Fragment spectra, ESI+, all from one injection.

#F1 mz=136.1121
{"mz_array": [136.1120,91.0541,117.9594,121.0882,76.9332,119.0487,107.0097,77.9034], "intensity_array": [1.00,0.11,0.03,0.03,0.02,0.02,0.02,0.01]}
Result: The ion is C9H14N+. Likely class: Benzene and substituted derivatives. Elutes at 1.7 min.
Peak formulas, by exact mass: 91.0541 = C7H7+ (C2H7N lost) | 121.0882 = C8H11N+• | 136.1120 = precursor

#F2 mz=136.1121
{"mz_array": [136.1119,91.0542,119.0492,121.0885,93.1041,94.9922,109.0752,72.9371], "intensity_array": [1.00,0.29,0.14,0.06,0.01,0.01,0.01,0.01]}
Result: The ion is C9H14N+. Elutes at 2.1 min.
Peak formulas, by exact mass: 91.0542 = C7H7+ (C2H7N lost) | 121.0885 = C8H11N+• | 136.1119 = precursor

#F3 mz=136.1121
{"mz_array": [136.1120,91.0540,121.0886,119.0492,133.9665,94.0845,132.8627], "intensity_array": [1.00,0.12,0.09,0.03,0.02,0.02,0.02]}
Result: The ion is C9H14N+. Elutes at 1.8 min.
Peak formulas, by exact mass: 91.0540 = C7H7+ (C2H7N lost) | 121.0886 = C8H11N+• | 136.1120 = precursor

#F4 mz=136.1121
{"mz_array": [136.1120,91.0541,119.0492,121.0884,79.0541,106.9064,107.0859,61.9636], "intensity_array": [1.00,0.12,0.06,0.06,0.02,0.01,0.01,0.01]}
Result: The ion is C9H14N+. Elutes at 3.7 min.
Peak formulas, by exact mass: 79.0541 = C6H7+ (C3H7N lost) | 91.0541 = C7H7+ (C2H7N lost) | 107.0859 = C8H11+ (CH3N lost) | 121.0884 = C8H11N+• | 136.1120 = precursor

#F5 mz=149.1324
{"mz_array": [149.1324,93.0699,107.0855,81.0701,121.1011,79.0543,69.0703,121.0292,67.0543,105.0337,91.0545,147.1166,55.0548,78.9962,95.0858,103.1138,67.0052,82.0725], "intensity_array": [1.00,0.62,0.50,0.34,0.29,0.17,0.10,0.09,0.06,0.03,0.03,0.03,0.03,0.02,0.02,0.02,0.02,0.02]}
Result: The ion is C11H17+. Elutes at 7.0 min.
Peak formulas, by exact mass: 55.0548 = C4H7+ (C7H10 lost) | 67.0543 = C5H7+ (C6H10 lost) | 69.0703 = C5H9+ (C6H8 lost) | 79.0543 = C6H7+ (C5H10 lost) | 81.0701 = C6H9+ (C5H8 lost) | 91.0545 = C7H7+ (C4H10 lost) | 93.0699 = C7H9+ (C4H8 lost) | 107.0855 = C8H11+ (C3H6 lost) | 121.1011 = C9H13+ (C2H4 lost) | 149.1324 = precursor

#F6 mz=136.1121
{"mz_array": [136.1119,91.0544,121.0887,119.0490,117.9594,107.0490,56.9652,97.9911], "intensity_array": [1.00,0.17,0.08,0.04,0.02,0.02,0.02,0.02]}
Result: The ion is C9H14N+. Elutes at 1.3 min.
Peak formulas, by exact mass: 91.0544 = C7H7+ (C2H7N lost) | 121.0887 = C8H11N+• | 136.1119 = precursor

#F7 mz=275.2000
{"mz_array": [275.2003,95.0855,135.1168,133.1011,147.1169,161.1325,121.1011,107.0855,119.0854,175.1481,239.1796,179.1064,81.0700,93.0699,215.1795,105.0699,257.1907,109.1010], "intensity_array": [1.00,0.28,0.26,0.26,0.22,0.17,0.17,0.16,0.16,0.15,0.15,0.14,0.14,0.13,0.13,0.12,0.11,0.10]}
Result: Formula only (level 4): ion C18H27O2+; adduct uncertain. Elutes at 5.1 min.
Peak formulas, by exact mass: 81.0700 = C6H9+ | 93.0699 = C7H9+ | 95.0855 = C7H11+ | 105.0699 = C8H9+ | 107.0855 = C8H11+ | 109.1010 = C8H13+ | 119.0854 = C9H11+ | 121.1011 = C9H13+ | 133.1011 = C10H13+ | 135.1168 = C10H15+ | 147.1169 = C11H15+ | 161.1325 = C12H17+ | 175.1481 = C13H19+ | 179.1064 = C11H15O2+ (C7H12 lost) | 215.1795 = C16H23+ (C2H4O2 lost) | 239.1796 = C18H23+ (2 H2O lost) | 257.1907 = C18H25O+ (H2O lost) | 275.2003 = precursor

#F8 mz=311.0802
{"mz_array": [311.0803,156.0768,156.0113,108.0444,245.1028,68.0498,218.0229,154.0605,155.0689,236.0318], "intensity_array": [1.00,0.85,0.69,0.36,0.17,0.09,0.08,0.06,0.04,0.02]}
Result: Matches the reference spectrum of Sulfadimethoxine. Formula C12H14N4O4S, ion [M+H]+, structure COc1cc(NS(=O)(=O)c2ccc(N)cc2)nc(OC)n1. Class: Benzene and substituted derivatives. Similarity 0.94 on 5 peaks. Elutes at 3.8 min.
Peak formulas, by exact mass: 108.0444 = C6H6NO+ | 156.0113 = C6H6NO2S+ from *S(=O)(=O)c1ccc(N)cc1 | 156.0768 = C6H10N3O2+ from *Nc1cc(OC)nc(OC)n1 | 218.0229 = C6H8N3O4S+ from *S(=O)(=O)Nc1cc(OC)nc(OC)n1 | 245.1028 = C12H13N4O2+ (H2O2S lost) | 311.0803 = precursor

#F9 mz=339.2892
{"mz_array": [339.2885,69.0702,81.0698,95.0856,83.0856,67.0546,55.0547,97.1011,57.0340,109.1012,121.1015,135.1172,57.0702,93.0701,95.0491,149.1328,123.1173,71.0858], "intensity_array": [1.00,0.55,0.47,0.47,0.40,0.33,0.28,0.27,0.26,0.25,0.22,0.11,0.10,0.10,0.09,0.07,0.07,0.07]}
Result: The ion is C21H39O3+. Likely class: Glycerolipids. Elutes at 6.5 min.
Peak formulas, by exact mass: 55.0547 = C4H7+ | 57.0340 = C3H5O+ | 57.0702 = C4H9+ | 67.0546 = C5H7+ | 69.0702 = C5H9+ | 71.0858 = C5H11+ | 81.0698 = C6H9+ | 83.0856 = C6H11+ | 93.0701 = C7H9+ | 95.0491 = C6H7O+ | 95.0856 = C7H11+ | 97.1011 = C7H13+ | 109.1012 = C8H13+ | 121.1015 = C9H13+ | 123.1173 = C9H15+ | 135.1172 = C10H15+ | 149.1328 = C11H17+ | 339.2885 = precursor

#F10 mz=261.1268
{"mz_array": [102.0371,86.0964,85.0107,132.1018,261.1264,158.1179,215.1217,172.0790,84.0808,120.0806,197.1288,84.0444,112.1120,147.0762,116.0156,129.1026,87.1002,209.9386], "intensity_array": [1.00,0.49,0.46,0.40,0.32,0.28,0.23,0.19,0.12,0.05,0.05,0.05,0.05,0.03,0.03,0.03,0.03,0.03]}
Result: Ion C11H21N2O3S+, likely [M+H]+ of C11H20N2O3S; structure open. Likely class: Carboxylic acids and derivatives. Elutes at 2.4 min.
Peak formulas, by exact mass: 84.0444 = C4H6NO+ | 84.0808 = C5H10N+ | 85.0107 = C4H5S+ | 86.0964 = C5H12N+ | 102.0371 = C4H8NS+ | 112.1120 = C7H14N+ | 120.0806 = C8H10N+ | 132.1018 = C6H14NO2+ | 158.1179 = C8H16NO2+ | 172.0790 = C8H14NOS+ (C3H7NO2 lost) | 197.1288 = C10H17N2O2+ (CH4OS lost) | 215.1217 = C10H19N2OS+ (CH2O2 lost) | 261.1264 = precursor

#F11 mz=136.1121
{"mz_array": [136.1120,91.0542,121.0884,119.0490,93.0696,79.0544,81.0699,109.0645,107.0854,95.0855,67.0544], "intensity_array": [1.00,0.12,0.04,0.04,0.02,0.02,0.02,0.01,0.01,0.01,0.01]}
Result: The ion is C9H14N+. Elutes at 3.5 min.
Peak formulas, by exact mass: 67.0544 = C5H7+ (C4H7N lost) | 79.0544 = C6H7+ (C3H7N lost) | 81.0699 = C6H9+ (C3H5N lost) | 91.0542 = C7H7+ (C2H7N lost) | 93.0696 = C7H9+ (C2H5N lost) | 95.0855 = C7H11+ (C2H3N lost) | 107.0854 = C8H11+ (CH3N lost) | 121.0884 = C8H11N+• | 136.1120 = precursor

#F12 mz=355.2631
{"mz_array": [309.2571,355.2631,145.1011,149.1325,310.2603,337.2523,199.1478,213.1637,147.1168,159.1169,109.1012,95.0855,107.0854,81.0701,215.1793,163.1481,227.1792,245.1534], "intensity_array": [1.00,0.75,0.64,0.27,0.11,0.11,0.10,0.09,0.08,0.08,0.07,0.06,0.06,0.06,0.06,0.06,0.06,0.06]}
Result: The ion is C24H35O2+. Likely class: Steroids and steroid derivatives. Elutes at 5.4 min.
Peak formulas, by exact mass: 81.0701 = C6H9+ | 95.0855 = C7H11+ | 107.0854 = C8H11+ | 109.1012 = C8H13+ | 145.1011 = C11H13+ | 147.1168 = C11H15+ | 149.1325 = C11H17+ | 159.1169 = C12H15+ | 163.1481 = C12H19+ | 199.1478 = C15H19+ | 213.1637 = C16H21+ | 215.1793 = C16H23+ | 227.1792 = C17H23+ | 245.1534 = C16H21O2+ | 309.2571 = C23H33+ (CH2O2 lost) | 337.2523 = C24H33O+ (H2O lost) | 355.2631 = precursor

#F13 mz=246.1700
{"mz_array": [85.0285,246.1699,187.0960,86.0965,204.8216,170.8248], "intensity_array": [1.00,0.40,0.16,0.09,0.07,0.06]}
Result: The ion is C12H24NO4+. Elutes at 1.6 min.
Peak formulas, by exact mass: 85.0285 = C4H5O2+ | 86.0965 = C5H12N+ | 187.0960 = C9H15O4+ (C3H9N lost) | 246.1699 = precursor

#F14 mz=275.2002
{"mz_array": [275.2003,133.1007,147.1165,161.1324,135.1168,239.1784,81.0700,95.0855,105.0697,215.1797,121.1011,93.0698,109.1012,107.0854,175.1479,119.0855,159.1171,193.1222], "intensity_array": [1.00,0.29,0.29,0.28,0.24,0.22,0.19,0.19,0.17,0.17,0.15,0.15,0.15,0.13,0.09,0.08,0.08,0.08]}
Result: The ion is C18H27O2+. Elutes at 5.7 min.
Peak formulas, by exact mass: 81.0700 = C6H9+ | 93.0698 = C7H9+ | 95.0855 = C7H11+ | 105.0697 = C8H9+ | 107.0854 = C8H11+ | 109.1012 = C8H13+ | 119.0855 = C9H11+ | 121.1011 = C9H13+ | 133.1007 = C10H13+ | 135.1168 = C10H15+ | 147.1165 = C11H15+ | 159.1171 = C12H15+ | 161.1324 = C12H17+ | 175.1479 = C13H19+ | 193.1222 = C12H17O2+ (C6H10 lost) | 215.1797 = C16H23+ (C2H4O2 lost) | 239.1784 = C18H23+ (2 H2O lost) | 275.2003 = precursor

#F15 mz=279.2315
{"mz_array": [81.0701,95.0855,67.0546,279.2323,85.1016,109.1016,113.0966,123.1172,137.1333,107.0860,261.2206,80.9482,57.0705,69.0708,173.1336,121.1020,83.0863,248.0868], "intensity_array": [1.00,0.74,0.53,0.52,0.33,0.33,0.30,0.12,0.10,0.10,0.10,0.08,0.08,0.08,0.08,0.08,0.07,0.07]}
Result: The ion is C18H31O2+. Likely class: Fatty Acyls. Elutes at 4.5 min.
Peak formulas, by exact mass: 57.0705 = C4H9+ | 67.0546 = C5H7+ | 69.0708 = C5H9+ | 81.0701 = C6H9+ | 83.0863 = C6H11+ | 85.1016 = C6H13+ | 95.0855 = C7H11+ | 107.0860 = C8H11+ | 109.1016 = C8H13+ | 113.0966 = C7H13O+ | 121.1020 = C9H13+ | 123.1172 = C9H15+ | 137.1333 = C10H17+ | 261.2206 = C18H29O+ (H2O lost) | 279.2323 = precursor

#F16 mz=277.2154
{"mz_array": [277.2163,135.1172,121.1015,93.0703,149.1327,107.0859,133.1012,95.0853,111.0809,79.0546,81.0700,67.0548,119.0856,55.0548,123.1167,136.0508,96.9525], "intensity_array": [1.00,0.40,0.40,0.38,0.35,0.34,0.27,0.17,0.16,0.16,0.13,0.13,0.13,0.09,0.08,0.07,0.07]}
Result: The ion is C18H29O2+. Likely class: Fatty Acyls. Elutes at 6.4 min.
Peak formulas, by exact mass: 55.0548 = C4H7+ | 67.0548 = C5H7+ | 79.0546 = C6H7+ | 81.0700 = C6H9+ | 93.0703 = C7H9+ | 95.0853 = C7H11+ | 107.0859 = C8H11+ | 111.0809 = C7H11O+ | 119.0856 = C9H11+ | 121.1015 = C9H13+ | 123.1167 = C9H15+ | 133.1012 = C10H13+ | 135.1172 = C10H15+ | 149.1327 = C11H17+ | 277.2163 = precursor

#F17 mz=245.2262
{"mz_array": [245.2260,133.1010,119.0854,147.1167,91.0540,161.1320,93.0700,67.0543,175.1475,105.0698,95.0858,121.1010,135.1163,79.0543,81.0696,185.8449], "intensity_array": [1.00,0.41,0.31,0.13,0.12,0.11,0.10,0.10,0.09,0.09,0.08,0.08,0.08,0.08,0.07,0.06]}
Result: The ion is C18H29+. Elutes at 7.2 min.
Peak formulas, by exact mass: 67.0543 = C5H7+ | 79.0543 = C6H7+ | 81.0696 = C6H9+ | 91.0540 = C7H7+ | 93.0700 = C7H9+ | 95.0858 = C7H11+ | 105.0698 = C8H9+ | 119.0854 = C9H11+ | 121.1010 = C9H13+ | 133.1010 = C10H13+ | 135.1163 = C10H15+ | 147.1167 = C11H15+ (C7H14 lost) | 161.1320 = C12H17+ (C6H12 lost) | 175.1475 = C13H19+ (C5H10 lost) | 245.2260 = precursor

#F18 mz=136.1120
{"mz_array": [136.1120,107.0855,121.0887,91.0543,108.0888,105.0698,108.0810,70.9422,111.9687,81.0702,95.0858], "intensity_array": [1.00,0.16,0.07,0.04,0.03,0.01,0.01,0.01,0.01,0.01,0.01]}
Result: The ion is C9H14N+. Elutes at 5.5 min.
Peak formulas, by exact mass: 81.0702 = C6H9+ (C3H5N lost) | 91.0543 = C7H7+ (C2H7N lost) | 95.0858 = C7H11+ (C2H3N lost) | 105.0698 = C8H9+ (CH5N lost) | 107.0855 = C8H11+ (CH3N lost) | 108.0810 = C7H10N+ (C2H4 lost) | 121.0887 = C8H11N+• | 136.1120 = precursor

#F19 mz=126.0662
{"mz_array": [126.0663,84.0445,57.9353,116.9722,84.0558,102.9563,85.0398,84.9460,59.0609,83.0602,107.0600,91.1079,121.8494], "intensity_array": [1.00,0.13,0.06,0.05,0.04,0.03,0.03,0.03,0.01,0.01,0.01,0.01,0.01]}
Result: Ion C5H8N3O+, likely [M+H]+ of C5H7N3O; structure open. Elutes at 9.4 min.
Peak formulas, by exact mass: 59.0609 = C2H7N2+ (C3HNO lost) | 83.0602 = C4H7N2+ (HNCO lost) | 84.0445 = C4H6NO+ (CH2N2 lost) | 84.0558 = C3H6N3+ (C2H2O lost) | 85.0398 = C3H5N2O+ (C2H3N lost) | 126.0663 = precursor
Chance of each structure for C5H7N3O [M+H]+: 0.48 2-amino-4-hydroxy-6-methylpyrimidine, Cc1cc(O)nc(N)n1 | 0.52 none of these

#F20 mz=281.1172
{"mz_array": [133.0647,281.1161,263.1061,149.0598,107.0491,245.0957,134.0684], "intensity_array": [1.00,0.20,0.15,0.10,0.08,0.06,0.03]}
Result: The ion is C18H17O3+. Likely class: Furanoid lignans. Elutes at 3.6 min.
Peak formulas, by exact mass: 107.0491 = C7H7O+ | 133.0647 = C9H9O+ | 149.0598 = C9H9O2+ | 245.0957 = C18H13O+ (2 H2O lost) | 263.1061 = C18H15O2+ (H2O lost) | 281.1161 = precursor
Chance of each structure for C18H18O4 [M+H-H2O]+: 0.30 Enterolactone, O=C1OCC(Cc2cccc(O)c2)C1Cc1cccc(O)c1 | 0.70 none of these

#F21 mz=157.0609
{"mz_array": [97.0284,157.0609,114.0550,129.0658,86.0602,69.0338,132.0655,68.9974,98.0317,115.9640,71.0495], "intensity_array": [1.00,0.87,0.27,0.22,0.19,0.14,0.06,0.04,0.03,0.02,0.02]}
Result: The ion is C6H9N2O3+. Likely class: Diazines. Possibly formed in the source. Elutes at 4.1 min.
Peak formulas, by exact mass: 68.9974 = C3HO2+ (C3H8N2O lost) | 69.0338 = C4H5O+ (C2H4N2O2 lost) | 86.0602 = C4H8NO+ (C2HNO2 lost) | 97.0284 = C5H5O2+ (CH4N2O lost) | 114.0550 = C5H8NO2+ (HNCO lost) | 129.0658 = C5H9N2O2+ (CO lost) | 157.0609 = precursor

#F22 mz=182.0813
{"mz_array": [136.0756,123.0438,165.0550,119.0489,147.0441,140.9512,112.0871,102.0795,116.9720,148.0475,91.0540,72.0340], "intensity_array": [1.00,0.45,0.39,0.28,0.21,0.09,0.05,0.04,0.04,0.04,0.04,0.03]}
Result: Tyrosine, C9H11NO3, [M+H]+, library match (level 2). SMILES NC(Cc1ccc(O)cc1)C(=O)O. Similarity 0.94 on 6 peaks. Elutes at 2.5 min.
Peak formulas, by exact mass: 91.0540 = C7H7+ (C2H5NO3 lost) | 119.0489 = C8H7O+ (CH5NO2 lost) | 123.0438 = C7H7O2+ (C2H5NO lost) | 136.0756 = C8H10NO+ (CH2O2 lost) | 147.0441 = C9H7O2+ (H2O + NH3 lost) | 165.0550 = C9H9O3+ (NH3 lost)

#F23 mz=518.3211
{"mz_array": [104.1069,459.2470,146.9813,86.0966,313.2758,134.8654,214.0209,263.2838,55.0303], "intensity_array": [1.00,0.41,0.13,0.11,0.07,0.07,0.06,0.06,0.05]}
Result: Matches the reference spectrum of LPC 16:0: C24H50NO7P, ion [M+Na]+. Branching and the place of the chain on the backbone are not determined. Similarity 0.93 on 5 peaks. Elutes at 6.3 min.
Peak formulas, by exact mass: 86.0966 = C5H12N+ | 104.1069 = C5H14NO+ | 146.9813 = C2H5NaO4P+ | 459.2470 = C21H41NaO7P+ (C3H9N lost)

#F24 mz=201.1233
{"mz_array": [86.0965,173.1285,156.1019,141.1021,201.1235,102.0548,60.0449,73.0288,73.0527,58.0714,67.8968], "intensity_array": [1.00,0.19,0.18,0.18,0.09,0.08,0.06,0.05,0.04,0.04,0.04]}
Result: Ion C9H17N2O3+, likely [M+H]+ of C9H16N2O3; structure open. Likely class: Carboxylic acids and derivatives. Elutes at 2.9 min.
Peak formulas, by exact mass: 60.0449 = C2H6NO+ | 73.0288 = C3H5O2+ | 86.0965 = C5H12N+ | 102.0548 = C4H8NO2+ (C5H9NO lost) | 141.1021 = C7H13N2O+ (C2H4O2 lost) | 156.1019 = C8H14NO2+ (CH3NO lost) | 173.1285 = C8H17N2O2+ (CO lost) | 201.1235 = precursor
Chance of each structure for C9H16N2O3 [M+H]+: 0.21 Cyclo-(Ile-Ser), CCC(C)C1NC(=O)C(CO)NC1=O | 0.19 CC(C)CC1N=C(O)C(CO)N=C1O | 0.60 none of these

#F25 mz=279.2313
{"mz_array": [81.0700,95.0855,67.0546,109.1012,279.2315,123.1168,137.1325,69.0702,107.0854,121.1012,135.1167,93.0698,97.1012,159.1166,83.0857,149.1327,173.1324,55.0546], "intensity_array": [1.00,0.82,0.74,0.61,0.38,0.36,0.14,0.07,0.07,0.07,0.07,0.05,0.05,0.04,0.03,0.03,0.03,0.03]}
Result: The ion is C18H31O2+. Likely class: Fatty Acyls. Elutes at 7.5 min.
Peak formulas, by exact mass: 67.0546 = C5H7+ | 69.0702 = C5H9+ | 81.0700 = C6H9+ | 93.0698 = C7H9+ | 95.0855 = C7H11+ | 97.1012 = C7H13+ | 107.0854 = C8H11+ | 109.1012 = C8H13+ | 121.1012 = C9H13+ | 123.1168 = C9H15+ | 135.1167 = C10H15+ | 137.1325 = C10H17+ | 279.2315 = precursor

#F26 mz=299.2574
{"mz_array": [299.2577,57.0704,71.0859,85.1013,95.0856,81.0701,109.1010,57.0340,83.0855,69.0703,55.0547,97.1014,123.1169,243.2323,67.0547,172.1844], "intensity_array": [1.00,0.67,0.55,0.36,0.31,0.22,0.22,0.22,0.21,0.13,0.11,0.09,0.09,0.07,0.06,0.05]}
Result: The ion is C18H35O3+. Likely class: Glycerolipids. Elutes at 5.8 min.
Peak formulas, by exact mass: 55.0547 = C4H7+ | 57.0340 = C3H5O+ | 57.0704 = C4H9+ | 67.0547 = C5H7+ | 69.0703 = C5H9+ | 71.0859 = C5H11+ | 81.0701 = C6H9+ | 83.0855 = C6H11+ | 85.1013 = C6H13+ | 95.0856 = C7H11+ | 97.1014 = C7H13+ | 109.1010 = C8H13+ | 123.1169 = C9H15+ | 243.2323 = C15H31O2+ (C3H4O lost) | 299.2577 = precursor

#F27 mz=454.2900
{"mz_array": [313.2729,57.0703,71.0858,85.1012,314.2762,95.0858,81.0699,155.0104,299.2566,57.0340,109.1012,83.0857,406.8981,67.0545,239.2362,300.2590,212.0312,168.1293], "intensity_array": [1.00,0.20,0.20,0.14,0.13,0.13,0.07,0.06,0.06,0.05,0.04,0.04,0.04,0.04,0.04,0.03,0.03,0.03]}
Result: The ion is C21H45NO7P+. Likely class: Glycerophospholipids. Elutes at 6.1 min.
Peak formulas, by exact mass: 57.0340 = C3H5O+ | 57.0703 = C4H9+ | 71.0858 = C5H11+ | 81.0699 = C6H9+ | 83.0857 = C6H11+ | 85.1012 = C6H13+ | 95.0858 = C7H11+ | 109.1012 = C8H13+ | 155.0104 = C3H8O5P+ | 313.2729 = C19H37O3+

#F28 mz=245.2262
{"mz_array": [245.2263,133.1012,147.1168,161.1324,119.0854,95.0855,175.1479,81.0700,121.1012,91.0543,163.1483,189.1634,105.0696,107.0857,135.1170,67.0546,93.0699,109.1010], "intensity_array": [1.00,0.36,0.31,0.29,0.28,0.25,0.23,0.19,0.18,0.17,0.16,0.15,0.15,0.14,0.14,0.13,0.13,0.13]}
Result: The ion is C18H29+. Elutes at 7.9 min.
Peak formulas, by exact mass: 67.0546 = C5H7+ | 81.0700 = C6H9+ | 91.0543 = C7H7+ | 93.0699 = C7H9+ | 95.0855 = C7H11+ | 105.0696 = C8H9+ | 107.0857 = C8H11+ | 109.1010 = C8H13+ | 119.0854 = C9H11+ | 121.1012 = C9H13+ | 133.1012 = C10H13+ | 135.1170 = C10H15+ | 147.1168 = C11H15+ (C7H14 lost) | 161.1324 = C12H17+ (C6H12 lost) | 163.1483 = C12H19+ (C6H10 lost) | 175.1479 = C13H19+ (C5H10 lost) | 189.1634 = C14H21+ (C4H8 lost) | 245.2263 = precursor

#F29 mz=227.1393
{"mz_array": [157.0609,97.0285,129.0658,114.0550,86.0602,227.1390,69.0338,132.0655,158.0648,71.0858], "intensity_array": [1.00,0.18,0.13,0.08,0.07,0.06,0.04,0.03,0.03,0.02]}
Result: Ion C11H19N2O3+, likely [M+H]+ of C11H18N2O3; structure open. Likely class: Azolidines. Elutes at 4.1 min.
Peak formulas, by exact mass: 69.0338 = C4H5O+ | 86.0602 = C4H8NO+ | 97.0285 = C5H5O2+ | 114.0550 = C5H8NO2+ | 129.0658 = C5H9N2O2+ (C6H10O lost) | 157.0609 = C6H9N2O3+ (C5H10 lost) | 227.1390 = precursor
Chance of each structure for C11H18N2O3 [M+H]+: 0.30 pentobarbital, CCCC(C)C1(CC)C(=O)NC(=O)NC1=O | 0.06 5-ethyl-5-pentan-3-yl-1,3-diazinane-2,4,6-trione, CCC(CC)C1(CC)C(=O)NC(=O)NC1=O | 0.06 Amobarbital, CCC1(CCC(C)C)C(=O)N=C(O)NC1=O | 0.05 5-ethyl-1-pentan-2-yl-1,3-diazinane-2,4,6-trione, CCCC(C)N1C(=O)NC(=O)C(CC)C1=O | 0.53 none of these

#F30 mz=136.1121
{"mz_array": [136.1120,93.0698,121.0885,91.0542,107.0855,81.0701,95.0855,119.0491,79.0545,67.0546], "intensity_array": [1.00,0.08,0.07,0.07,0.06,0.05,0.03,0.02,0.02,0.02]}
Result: The ion is C9H14N+. Elutes at 4.1 min.
Peak formulas, by exact mass: 67.0546 = C5H7+ (C4H7N lost) | 79.0545 = C6H7+ (C3H7N lost) | 81.0701 = C6H9+ (C3H5N lost) | 91.0542 = C7H7+ (C2H7N lost) | 93.0698 = C7H9+ (C2H5N lost) | 95.0855 = C7H11+ (C2H3N lost) | 107.0855 = C8H11+ (CH3N lost) | 121.0885 = C8H11N+• | 136.1120 = precursor

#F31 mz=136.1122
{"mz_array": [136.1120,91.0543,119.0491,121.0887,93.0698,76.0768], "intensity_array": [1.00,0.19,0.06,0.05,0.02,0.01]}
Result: The ion is C9H14N+. Elutes at 3.3 min.
Peak formulas, by exact mass: 91.0543 = C7H7+ (C2H7N lost) | 93.0698 = C7H9+ (C2H5N lost) | 121.0887 = C8H11N+• | 136.1120 = precursor

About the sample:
Organism or sample type: Rattus
Instrument: Q Exactive
Preparation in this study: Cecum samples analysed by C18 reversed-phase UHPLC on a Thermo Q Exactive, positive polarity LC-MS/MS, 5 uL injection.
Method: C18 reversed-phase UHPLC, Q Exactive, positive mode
Material: cecum
Dataset: SEED - Rat Cecum
